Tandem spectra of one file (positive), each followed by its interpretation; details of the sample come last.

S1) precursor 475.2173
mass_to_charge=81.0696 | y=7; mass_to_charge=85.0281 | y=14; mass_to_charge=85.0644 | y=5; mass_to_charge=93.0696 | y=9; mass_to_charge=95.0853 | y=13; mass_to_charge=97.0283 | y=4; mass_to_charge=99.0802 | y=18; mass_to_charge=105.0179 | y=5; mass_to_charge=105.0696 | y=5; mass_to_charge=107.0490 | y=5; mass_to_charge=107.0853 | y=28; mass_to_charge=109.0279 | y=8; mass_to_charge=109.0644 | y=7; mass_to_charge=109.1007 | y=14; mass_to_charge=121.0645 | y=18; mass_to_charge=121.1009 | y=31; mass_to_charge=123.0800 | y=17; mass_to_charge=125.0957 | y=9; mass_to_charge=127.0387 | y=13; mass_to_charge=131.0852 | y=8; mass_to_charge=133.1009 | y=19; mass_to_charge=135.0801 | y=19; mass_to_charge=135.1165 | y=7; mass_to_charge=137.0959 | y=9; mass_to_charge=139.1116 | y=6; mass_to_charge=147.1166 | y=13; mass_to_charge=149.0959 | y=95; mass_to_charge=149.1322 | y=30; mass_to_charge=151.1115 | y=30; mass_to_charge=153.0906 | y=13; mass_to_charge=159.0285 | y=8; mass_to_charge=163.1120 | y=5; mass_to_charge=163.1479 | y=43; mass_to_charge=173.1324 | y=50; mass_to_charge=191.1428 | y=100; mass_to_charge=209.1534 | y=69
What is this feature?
The ion is C22H35O11+. Confidence 1.00. tR 9.3 min.
Assigned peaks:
m/z 81.0696 C6H9+
m/z 85.0281 C4H5O2+
m/z 85.0644 C5H9O+
m/z 93.0696 C7H9+
m/z 95.0853 C7H11+
m/z 97.0283 C5H5O2+
m/z 99.0802 C6H11O+
m/z 105.0179 C3H5O4+
m/z 105.0696 C8H9+
m/z 107.0490 C7H7O+
m/z 107.0853 C8H11+
m/z 109.0279 C6H5O2+
m/z 109.0644 C7H9O+
m/z 109.1007 C8H13+
m/z 121.0645 C8H9O+
m/z 121.1009 C9H13+
m/z 123.0800 C8H11O+
m/z 125.0957 C8H13O+
m/z 127.0387 C6H7O3+
m/z 131.0852 C10H11+
m/z 133.1009 C10H13+
m/z 135.0801 C9H11O+
m/z 135.1165 C10H15+
m/z 137.0959 C9H13O+
m/z 139.1116 C9H15O+
m/z 147.1166 C11H15+
m/z 149.0959 C10H13O+
m/z 149.1322 C11H17+
m/z 151.1115 C10H15O+
m/z 153.0906 C9H13O2+
m/z 159.0285 C6H7O5+
m/z 163.1120 C11H15O+
m/z 163.1479 C12H19+
m/z 173.1324 C13H17+
m/z 191.1428 C13H19O+
m/z 209.1534 C13H21O2+

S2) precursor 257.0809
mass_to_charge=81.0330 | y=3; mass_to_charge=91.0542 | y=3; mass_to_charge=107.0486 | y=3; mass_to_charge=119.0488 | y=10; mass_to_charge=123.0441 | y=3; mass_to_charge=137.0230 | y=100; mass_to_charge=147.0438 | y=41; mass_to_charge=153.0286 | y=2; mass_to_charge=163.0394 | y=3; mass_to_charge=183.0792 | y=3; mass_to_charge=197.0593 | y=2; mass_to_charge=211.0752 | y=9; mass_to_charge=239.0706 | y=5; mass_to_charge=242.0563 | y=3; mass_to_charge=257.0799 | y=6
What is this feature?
Level 2: isoliquiritigenin | C15H12O4 | [M+H]+ | O=C(C=Cc1ccc(O)cc1)c1ccc(O)cc1O Alternative with the same formula: Liquiritigenin (O=C1CC(c2ccc(O)cc2)Oc2cc(O)ccc21). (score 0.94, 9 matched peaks). tR 9.3 min.
Assigned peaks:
m/z 119.0488 C8H7O+
m/z 123.0441 C7H7O2+
m/z 137.0230 C7H5O3+
m/z 147.0438 C9H7O2+
m/z 163.0394 C9H7O3+ (loss of C6H6O)
m/z 183.0792 C13H11O+ (loss of C2H2O3)
m/z 211.0752 C14H11O2+ (loss of CH2O2)
m/z 239.0706 C15H11O3+ (loss of H2O)
m/z 257.0799 C15H13O4+ (precursor)

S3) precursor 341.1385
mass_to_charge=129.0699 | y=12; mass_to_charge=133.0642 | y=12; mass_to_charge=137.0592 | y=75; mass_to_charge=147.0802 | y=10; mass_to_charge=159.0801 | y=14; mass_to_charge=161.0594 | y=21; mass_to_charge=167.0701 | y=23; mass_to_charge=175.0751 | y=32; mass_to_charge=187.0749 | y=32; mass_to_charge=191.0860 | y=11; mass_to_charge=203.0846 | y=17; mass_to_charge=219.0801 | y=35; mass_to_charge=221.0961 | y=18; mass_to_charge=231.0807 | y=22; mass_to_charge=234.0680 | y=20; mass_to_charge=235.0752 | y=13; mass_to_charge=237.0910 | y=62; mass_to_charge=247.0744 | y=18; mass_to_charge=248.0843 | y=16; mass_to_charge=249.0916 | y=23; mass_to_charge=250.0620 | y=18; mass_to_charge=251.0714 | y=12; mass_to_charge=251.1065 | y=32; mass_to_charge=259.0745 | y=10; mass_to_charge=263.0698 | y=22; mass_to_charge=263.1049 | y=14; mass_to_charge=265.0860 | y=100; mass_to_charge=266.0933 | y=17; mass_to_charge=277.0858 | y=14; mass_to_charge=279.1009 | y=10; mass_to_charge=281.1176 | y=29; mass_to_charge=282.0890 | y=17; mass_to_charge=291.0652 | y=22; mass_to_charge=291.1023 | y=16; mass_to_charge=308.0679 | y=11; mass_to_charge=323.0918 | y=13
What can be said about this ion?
The ion is C20H21O5+. Confidence 1.00. tR 9.3 min.
Assigned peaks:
m/z 129.0699 C10H9+
m/z 133.0642 C9H9O+
m/z 137.0592 C8H9O2+
m/z 147.0802 C10H11O+
m/z 159.0801 C11H11O+
m/z 161.0594 C10H9O2+
m/z 167.0701 C9H11O3+
m/z 175.0751 C11H11O2+
m/z 187.0749 C12H11O2+
m/z 191.0860 C15H11+
m/z 203.0846 C16H11+
m/z 219.0801 C16H11O+
m/z 221.0961 C16H13O+
m/z 231.0807 C17H11O+
m/z 235.0752 C16H11O2+
m/z 237.0910 C16H13O2+
m/z 247.0744 C17H11O2+ (loss of C3H10O3)
m/z 250.0620 C16H10O3+•
m/z 251.1065 C17H15O2+ (loss of C3H6O3)
m/z 259.0745 C18H11O2+ (loss of C2H10O3)
m/z 263.0698 C17H11O3+ (loss of C3H10O2)
m/z 263.1049 C18H15O2+ (loss of C2H6O3)
m/z 265.0860 C17H13O3+ (loss of C3H8O2)
m/z 266.0933 C17H14O3+•
m/z 277.0858 C18H13O3+ (loss of C2H8O2)
m/z 279.1009 C18H15O3+ (loss of C2H6O2)

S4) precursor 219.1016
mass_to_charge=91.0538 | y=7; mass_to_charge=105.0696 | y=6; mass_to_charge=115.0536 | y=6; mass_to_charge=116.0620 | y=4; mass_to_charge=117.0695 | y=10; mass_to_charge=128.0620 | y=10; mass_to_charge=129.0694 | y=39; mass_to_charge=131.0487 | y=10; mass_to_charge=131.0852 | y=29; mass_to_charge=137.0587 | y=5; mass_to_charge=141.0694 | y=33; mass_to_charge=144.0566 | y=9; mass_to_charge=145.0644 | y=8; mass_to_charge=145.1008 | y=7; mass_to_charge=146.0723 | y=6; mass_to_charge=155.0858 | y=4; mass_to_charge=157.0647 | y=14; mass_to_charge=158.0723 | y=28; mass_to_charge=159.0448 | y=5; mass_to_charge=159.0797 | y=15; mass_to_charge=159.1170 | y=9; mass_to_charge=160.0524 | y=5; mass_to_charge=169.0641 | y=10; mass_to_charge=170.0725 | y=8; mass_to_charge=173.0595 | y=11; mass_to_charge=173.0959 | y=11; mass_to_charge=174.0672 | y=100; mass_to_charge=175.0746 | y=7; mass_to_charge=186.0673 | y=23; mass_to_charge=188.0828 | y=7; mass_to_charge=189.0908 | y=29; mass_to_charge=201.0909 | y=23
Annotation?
The ion is C13H15O3+. Confidence 1.00. tR 9.4 min.
Assigned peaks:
m/z 91.0538 C7H7+
m/z 105.0696 C8H9+
m/z 115.0536 C9H7+
m/z 117.0695 C9H9+
m/z 128.0620 C10H8+•
m/z 129.0694 C10H9+ (loss of C3H6O3)
m/z 131.0487 C9H7O+ (loss of C4H8O2)
m/z 131.0852 C10H11+ (loss of C3H4O3)
m/z 137.0587 C8H9O2+ (loss of C5H6O)
m/z 141.0694 C11H9+ (loss of C2H6O3)
m/z 145.0644 C10H9O+ (loss of C3H6O2)
m/z 145.1008 C11H13+ (loss of C2H2O3)
m/z 155.0858 C12H11+ (loss of CH2O2 + H2O)
m/z 157.0647 C11H9O+ (loss of C2H6O2)
m/z 158.0723 C11H10O+•
m/z 159.0797 C11H11O+ (loss of C2H4O2)
m/z 169.0641 C12H9O+ (loss of CH6O2)
m/z 173.0595 C11H9O2+ (loss of C2H6O)
m/z 173.0959 C12H13O+ (loss of CH2O2)
m/z 174.0672 C11H10O2+•
m/z 175.0746 C11H11O2+ (loss of C2H4O)
m/z 186.0673 C12H10O2+•
m/z 189.0908 C12H13O2+ (loss of CH2O)
m/z 201.0909 C13H13O2+ (loss of H2O)

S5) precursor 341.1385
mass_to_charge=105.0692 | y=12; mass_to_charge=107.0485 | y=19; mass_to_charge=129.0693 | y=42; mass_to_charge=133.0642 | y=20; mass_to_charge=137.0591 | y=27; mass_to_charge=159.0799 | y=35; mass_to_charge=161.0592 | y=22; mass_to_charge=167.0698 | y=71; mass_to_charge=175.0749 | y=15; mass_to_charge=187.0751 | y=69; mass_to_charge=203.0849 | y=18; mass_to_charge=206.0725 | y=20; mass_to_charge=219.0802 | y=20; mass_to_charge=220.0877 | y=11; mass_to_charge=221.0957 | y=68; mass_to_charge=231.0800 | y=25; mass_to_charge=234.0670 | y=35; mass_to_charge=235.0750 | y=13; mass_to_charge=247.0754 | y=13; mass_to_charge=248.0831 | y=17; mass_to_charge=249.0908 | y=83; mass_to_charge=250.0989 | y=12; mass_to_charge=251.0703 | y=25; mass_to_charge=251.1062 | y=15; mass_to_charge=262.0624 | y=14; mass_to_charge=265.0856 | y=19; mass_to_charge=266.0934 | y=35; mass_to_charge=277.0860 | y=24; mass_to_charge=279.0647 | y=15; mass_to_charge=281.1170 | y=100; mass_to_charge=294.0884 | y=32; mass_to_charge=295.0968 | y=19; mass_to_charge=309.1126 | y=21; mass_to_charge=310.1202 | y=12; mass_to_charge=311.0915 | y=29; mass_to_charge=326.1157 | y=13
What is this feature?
The ion is C20H21O5+. Confidence 1.00. tR 9.4 min.
Assigned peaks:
m/z 105.0692 C8H9+
m/z 107.0485 C7H7O+
m/z 129.0693 C10H9+
m/z 133.0642 C9H9O+
m/z 137.0591 C8H9O2+
m/z 159.0799 C11H11O+
m/z 161.0592 C10H9O2+
m/z 167.0698 C9H11O3+
m/z 175.0749 C11H11O2+
m/z 187.0751 C12H11O2+
m/z 203.0849 C16H11+
m/z 206.0725 C15H10O+•
m/z 219.0802 C16H11O+
m/z 220.0877 C16H12O+•
m/z 221.0957 C16H13O+
m/z 231.0800 C17H11O+
m/z 234.0670 C16H10O2+•
m/z 235.0750 C16H11O2+
m/z 247.0754 C17H11O2+ (loss of C3H10O3)
m/z 248.0831 C17H12O2+•
m/z 249.0908 C17H13O2+ (loss of C3H8O3)
m/z 250.0989 C17H14O2+•
m/z 251.0703 C16H11O3+ (loss of C4H10O2)
m/z 251.1062 C17H15O2+ (loss of C3H6O3)
m/z 262.0624 C17H10O3+•
m/z 265.0856 C17H13O3+ (loss of C3H8O2)
m/z 266.0934 C17H14O3+•
m/z 277.0860 C18H13O3+ (loss of C2H8O2)
m/z 279.0647 C17H11O4+ (loss of C3H10O)
m/z 281.1170 C18H17O3+ (loss of C2H4O2)
m/z 294.0884 C18H14O4+•
m/z 311.0915 C18H15O5+ (loss of C2H6)

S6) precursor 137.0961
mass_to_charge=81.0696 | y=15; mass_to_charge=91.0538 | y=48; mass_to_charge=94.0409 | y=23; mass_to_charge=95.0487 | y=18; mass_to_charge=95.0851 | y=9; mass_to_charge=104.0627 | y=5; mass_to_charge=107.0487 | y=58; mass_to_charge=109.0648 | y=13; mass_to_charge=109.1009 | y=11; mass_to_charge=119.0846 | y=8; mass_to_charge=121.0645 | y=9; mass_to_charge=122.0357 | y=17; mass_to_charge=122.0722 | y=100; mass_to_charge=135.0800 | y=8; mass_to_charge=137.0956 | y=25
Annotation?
The ion is C9H13O+. Possibly formed in the source. Confidence 1.00. tR 9.4 min.
Assigned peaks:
m/z 81.0696 C6H9+ (loss of C3H4O)
m/z 91.0538 C7H7+ (loss of C2H6O)
m/z 94.0409 C6H6O+•
m/z 95.0487 C6H7O+ (loss of C3H6)
m/z 95.0851 C7H11+ (loss of C2H2O)
m/z 107.0487 C7H7O+ (loss of C2H6)
m/z 109.0648 C7H9O+ (loss of C2H4)
m/z 109.1009 C8H13+ (loss of CO)
m/z 119.0846 C9H11+ (loss of H2O)
m/z 121.0645 C8H9O+ (loss of CH4)
m/z 122.0722 C8H10O+•
m/z 137.0956 C9H13O+ (precursor)

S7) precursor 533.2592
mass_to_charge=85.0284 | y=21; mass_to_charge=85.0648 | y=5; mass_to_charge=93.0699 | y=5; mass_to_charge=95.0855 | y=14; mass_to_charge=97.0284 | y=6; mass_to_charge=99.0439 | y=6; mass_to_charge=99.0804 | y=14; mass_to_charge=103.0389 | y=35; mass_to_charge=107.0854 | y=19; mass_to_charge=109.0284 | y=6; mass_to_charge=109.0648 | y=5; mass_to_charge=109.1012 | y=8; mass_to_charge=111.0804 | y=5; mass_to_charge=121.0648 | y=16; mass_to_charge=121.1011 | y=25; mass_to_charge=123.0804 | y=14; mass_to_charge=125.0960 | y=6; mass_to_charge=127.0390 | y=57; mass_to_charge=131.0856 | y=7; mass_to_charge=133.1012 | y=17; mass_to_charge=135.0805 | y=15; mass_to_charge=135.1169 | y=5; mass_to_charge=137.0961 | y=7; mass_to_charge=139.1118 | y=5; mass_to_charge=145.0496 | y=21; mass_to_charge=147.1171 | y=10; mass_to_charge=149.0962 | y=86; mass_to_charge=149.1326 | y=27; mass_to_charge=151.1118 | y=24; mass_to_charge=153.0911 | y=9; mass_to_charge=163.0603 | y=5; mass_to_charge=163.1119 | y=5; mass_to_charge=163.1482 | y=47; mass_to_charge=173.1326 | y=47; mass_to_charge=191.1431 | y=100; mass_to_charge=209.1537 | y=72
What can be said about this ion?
The ion is C25H41O12+. Confidence 1.00. tR 9.4 min.
Assigned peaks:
m/z 85.0284 C4H5O2+
m/z 85.0648 C5H9O+
m/z 93.0699 C7H9+
m/z 95.0855 C7H11+
m/z 97.0284 C5H5O2+
m/z 99.0439 C5H7O2+
m/z 99.0804 C6H11O+
m/z 103.0389 C4H7O3+
m/z 107.0854 C8H11+
m/z 109.0284 C6H5O2+
m/z 109.0648 C7H9O+
m/z 109.1012 C8H13+
m/z 111.0804 C7H11O+
m/z 121.0648 C8H9O+
m/z 121.1011 C9H13+
m/z 123.0804 C8H11O+
m/z 125.0960 C8H13O+
m/z 127.0390 C6H7O3+
m/z 131.0856 C10H11+
m/z 133.1012 C10H13+
m/z 135.0805 C9H11O+
m/z 135.1169 C10H15+
m/z 137.0961 C9H13O+
m/z 139.1118 C9H15O+
m/z 145.0496 C6H9O4+
m/z 147.1171 C11H15+
m/z 149.0962 C10H13O+
m/z 149.1326 C11H17+
m/z 151.1118 C10H15O+
m/z 153.0911 C9H13O2+
m/z 163.0603 C6H11O5+
m/z 163.1119 C11H15O+
m/z 163.1482 C12H19+
m/z 173.1326 C13H17+
m/z 191.1431 C13H19O+
m/z 209.1537 C13H21O2+

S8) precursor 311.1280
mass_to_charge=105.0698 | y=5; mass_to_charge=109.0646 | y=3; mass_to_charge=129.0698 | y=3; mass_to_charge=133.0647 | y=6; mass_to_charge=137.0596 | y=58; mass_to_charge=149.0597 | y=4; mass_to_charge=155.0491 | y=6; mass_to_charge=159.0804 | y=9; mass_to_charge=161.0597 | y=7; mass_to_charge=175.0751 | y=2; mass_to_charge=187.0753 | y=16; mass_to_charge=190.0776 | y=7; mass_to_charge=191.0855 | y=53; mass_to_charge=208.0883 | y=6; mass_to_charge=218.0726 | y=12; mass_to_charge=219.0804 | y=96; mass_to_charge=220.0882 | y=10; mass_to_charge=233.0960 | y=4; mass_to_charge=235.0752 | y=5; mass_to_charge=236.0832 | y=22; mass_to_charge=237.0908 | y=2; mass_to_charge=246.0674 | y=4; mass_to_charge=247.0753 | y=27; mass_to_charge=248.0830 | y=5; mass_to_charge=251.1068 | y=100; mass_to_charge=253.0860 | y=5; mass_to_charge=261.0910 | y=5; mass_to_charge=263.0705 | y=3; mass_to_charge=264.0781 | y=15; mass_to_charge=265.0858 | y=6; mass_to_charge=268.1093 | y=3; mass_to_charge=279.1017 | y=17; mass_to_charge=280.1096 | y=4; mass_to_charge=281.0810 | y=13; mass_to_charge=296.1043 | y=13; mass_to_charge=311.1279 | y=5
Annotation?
The ion is C19H19O4+. Confidence 1.00. tR 9.4 min.
Assigned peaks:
m/z 105.0698 C8H9+
m/z 133.0647 C9H9O+
m/z 137.0596 C8H9O2+
m/z 155.0491 C11H7O+
m/z 159.0804 C11H11O+
m/z 161.0597 C10H9O2+
m/z 187.0753 C12H11O2+
m/z 191.0855 C15H11+
m/z 218.0726 C16H10O+•
m/z 219.0804 C16H11O+ (loss of C3H8O3)
m/z 220.0882 C16H12O+•
m/z 235.0752 C16H11O2+ (loss of C3H8O2)
m/z 236.0832 C16H12O2+•
m/z 247.0753 C17H11O2+ (loss of C2H8O2)
m/z 251.1068 C17H15O2+ (loss of C2H4O2)
m/z 253.0860 C16H13O3+ (loss of C3H6O)
m/z 261.0910 C18H13O2+ (loss of CH6O2)
m/z 264.0781 C17H12O3+•
m/z 265.0858 C17H13O3+ (loss of C2H6O)
m/z 279.1017 C18H15O3+ (loss of CH4O)
m/z 281.0810 C17H13O4+ (loss of C2H6)
m/z 296.1043 C18H16O4+•
m/z 311.1279 C19H19O4+ (precursor)

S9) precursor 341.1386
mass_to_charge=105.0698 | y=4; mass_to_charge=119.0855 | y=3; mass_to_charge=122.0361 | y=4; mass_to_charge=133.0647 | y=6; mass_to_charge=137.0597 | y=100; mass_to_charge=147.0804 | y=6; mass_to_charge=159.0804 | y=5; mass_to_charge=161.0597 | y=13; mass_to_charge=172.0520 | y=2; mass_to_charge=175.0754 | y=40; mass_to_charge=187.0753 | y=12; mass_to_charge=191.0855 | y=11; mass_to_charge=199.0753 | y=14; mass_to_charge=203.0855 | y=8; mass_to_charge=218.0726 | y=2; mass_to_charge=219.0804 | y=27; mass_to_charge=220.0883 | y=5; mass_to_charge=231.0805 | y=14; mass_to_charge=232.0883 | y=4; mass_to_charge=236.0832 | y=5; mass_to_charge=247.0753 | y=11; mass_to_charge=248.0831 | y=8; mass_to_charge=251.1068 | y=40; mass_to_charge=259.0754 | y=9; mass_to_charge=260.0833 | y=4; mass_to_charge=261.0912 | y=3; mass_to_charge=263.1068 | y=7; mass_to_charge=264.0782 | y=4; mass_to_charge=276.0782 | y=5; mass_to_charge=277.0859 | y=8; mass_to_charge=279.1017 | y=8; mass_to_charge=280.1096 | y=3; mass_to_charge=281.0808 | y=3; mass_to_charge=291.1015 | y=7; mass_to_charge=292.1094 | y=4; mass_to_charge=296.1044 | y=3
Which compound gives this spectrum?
The ion is C20H21O5+. Confidence 1.00. tR 9.5 min.
Assigned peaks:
m/z 133.0647 C9H9O+
m/z 137.0597 C8H9O2+
m/z 147.0804 C10H11O+
m/z 159.0804 C11H11O+
m/z 161.0597 C10H9O2+
m/z 175.0754 C11H11O2+
m/z 187.0753 C12H11O2+
m/z 191.0855 C15H11+
m/z 199.0753 C13H11O2+
m/z 203.0855 C16H11+
m/z 219.0804 C16H11O+
m/z 231.0805 C17H11O+
m/z 247.0753 C17H11O2+ (loss of C3H10O3)
m/z 251.1068 C17H15O2+ (loss of C3H6O3)
m/z 259.0754 C18H11O2+ (loss of C2H10O3)
m/z 263.1068 C18H15O2+ (loss of C2H6O3)
m/z 277.0859 C18H13O3+ (loss of C2H8O2)
m/z 279.1017 C18H15O3+ (loss of C2H6O2)
m/z 291.1015 C19H15O3+ (loss of CH6O2)
Ranked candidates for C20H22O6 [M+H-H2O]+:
0.10 Dehydrodiconiferyl alcohol, COc1cc(C2Oc3c(OC)cc(C=CCO)cc3C2CO)ccc1O
0.03 COc1cc(C2Oc3cc(C=CCO)cc(OC)c3C2CO)ccc1O
0.87 none of these

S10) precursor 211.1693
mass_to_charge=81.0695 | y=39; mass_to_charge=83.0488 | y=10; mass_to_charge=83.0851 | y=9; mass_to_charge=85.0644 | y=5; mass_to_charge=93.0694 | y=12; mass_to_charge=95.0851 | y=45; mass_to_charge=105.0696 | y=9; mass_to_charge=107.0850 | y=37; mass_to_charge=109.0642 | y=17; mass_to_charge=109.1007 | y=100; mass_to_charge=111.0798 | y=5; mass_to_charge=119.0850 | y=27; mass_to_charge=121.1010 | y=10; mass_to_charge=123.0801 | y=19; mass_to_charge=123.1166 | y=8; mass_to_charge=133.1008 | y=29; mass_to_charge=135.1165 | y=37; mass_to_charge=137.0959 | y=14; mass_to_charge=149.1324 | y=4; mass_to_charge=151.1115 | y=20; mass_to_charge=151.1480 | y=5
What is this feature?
The ion is C13H23O2+. Confidence 1.00. tR 9.5 min.
Assigned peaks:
m/z 81.0695 C6H9+
m/z 83.0488 C5H7O+
m/z 83.0851 C6H11+
m/z 85.0644 C5H9O+
m/z 93.0694 C7H9+
m/z 95.0851 C7H11+
m/z 105.0696 C8H9+
m/z 107.0850 C8H11+
m/z 109.0642 C7H9O+
m/z 109.1007 C8H13+
m/z 111.0798 C7H11O+
m/z 121.1010 C9H13+ (loss of C4H10O2)
m/z 123.0801 C8H11O+ (loss of C5H12O)
m/z 123.1166 C9H15+ (loss of C4H8O2)
m/z 133.1008 C10H13+ (loss of C3H10O2)
m/z 135.1165 C10H15+ (loss of C3H8O2)
m/z 137.0959 C9H13O+ (loss of C4H10O)
m/z 149.1324 C11H17+ (loss of C2H6O2)
m/z 151.1115 C10H15O+ (loss of C3H8O)
m/z 151.1480 C11H19+ (loss of C2H4O2)

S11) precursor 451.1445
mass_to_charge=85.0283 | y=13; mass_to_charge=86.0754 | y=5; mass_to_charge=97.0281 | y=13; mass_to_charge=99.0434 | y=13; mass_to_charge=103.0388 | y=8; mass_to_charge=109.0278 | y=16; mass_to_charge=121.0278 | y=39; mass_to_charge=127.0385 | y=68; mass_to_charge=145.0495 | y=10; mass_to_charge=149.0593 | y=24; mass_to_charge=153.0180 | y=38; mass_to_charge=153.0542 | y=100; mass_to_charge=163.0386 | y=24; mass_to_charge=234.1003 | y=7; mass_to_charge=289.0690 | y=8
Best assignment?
The ion is C18H27O13+. Confidence 0.98. tR 9.5 min.
Assigned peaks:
m/z 85.0283 C4H5O2+
m/z 97.0281 C5H5O2+
m/z 99.0434 C5H7O2+
m/z 103.0388 C4H7O3+
m/z 109.0278 C6H5O2+
m/z 121.0278 C7H5O2+
m/z 127.0385 C6H7O3+
m/z 145.0495 C6H9O4+
m/z 149.0593 C9H9O2+
m/z 153.0180 C7H5O4+
m/z 153.0542 C8H9O3+
m/z 163.0386 C9H7O3+
m/z 289.0690 C15H13O6+

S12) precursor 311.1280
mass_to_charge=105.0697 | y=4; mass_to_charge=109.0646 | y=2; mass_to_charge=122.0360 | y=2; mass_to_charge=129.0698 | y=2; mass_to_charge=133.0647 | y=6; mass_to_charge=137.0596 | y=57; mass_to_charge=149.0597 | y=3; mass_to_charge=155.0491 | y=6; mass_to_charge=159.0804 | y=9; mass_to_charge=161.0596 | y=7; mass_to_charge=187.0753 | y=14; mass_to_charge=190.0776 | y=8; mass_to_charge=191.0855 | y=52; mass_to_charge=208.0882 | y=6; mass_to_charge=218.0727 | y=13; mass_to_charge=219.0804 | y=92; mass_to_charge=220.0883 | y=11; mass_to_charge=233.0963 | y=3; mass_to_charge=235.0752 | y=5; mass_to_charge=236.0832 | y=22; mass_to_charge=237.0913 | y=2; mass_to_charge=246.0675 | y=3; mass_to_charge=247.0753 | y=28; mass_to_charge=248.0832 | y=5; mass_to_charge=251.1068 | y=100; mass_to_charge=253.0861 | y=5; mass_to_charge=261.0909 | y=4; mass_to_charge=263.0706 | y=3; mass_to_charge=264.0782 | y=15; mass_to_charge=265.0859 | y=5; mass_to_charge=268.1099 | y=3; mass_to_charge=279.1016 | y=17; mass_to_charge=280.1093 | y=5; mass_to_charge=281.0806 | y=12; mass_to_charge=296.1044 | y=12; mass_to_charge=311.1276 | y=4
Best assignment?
The ion is C19H19O4+. Confidence 1.00. tR 9.5 min.
Assigned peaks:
m/z 105.0697 C8H9+
m/z 133.0647 C9H9O+
m/z 137.0596 C8H9O2+
m/z 155.0491 C11H7O+
m/z 159.0804 C11H11O+
m/z 161.0596 C10H9O2+
m/z 187.0753 C12H11O2+
m/z 191.0855 C15H11+
m/z 218.0727 C16H10O+•
m/z 219.0804 C16H11O+ (loss of C3H8O3)
m/z 220.0883 C16H12O+•
m/z 235.0752 C16H11O2+ (loss of C3H8O2)
m/z 236.0832 C16H12O2+•
m/z 247.0753 C17H11O2+ (loss of C2H8O2)
m/z 251.1068 C17H15O2+ (loss of C2H4O2)
m/z 253.0861 C16H13O3+ (loss of C3H6O)
m/z 264.0782 C17H12O3+•
m/z 265.0859 C17H13O3+ (loss of C2H6O)
m/z 279.1016 C18H15O3+ (loss of CH4O)
m/z 281.0806 C17H13O4+ (loss of C2H6)
m/z 296.1044 C18H16O4+•
m/z 311.1276 C19H19O4+ (precursor)

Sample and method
Source: Sorghum bicolor
Acquired on: Orbitrap Fusion
Study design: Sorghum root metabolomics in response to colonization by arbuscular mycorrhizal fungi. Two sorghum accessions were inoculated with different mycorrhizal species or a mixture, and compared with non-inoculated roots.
Strain: accession PI29
Material: root
Method: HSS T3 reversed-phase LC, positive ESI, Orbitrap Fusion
Project: Sorghum Root Metabolomics
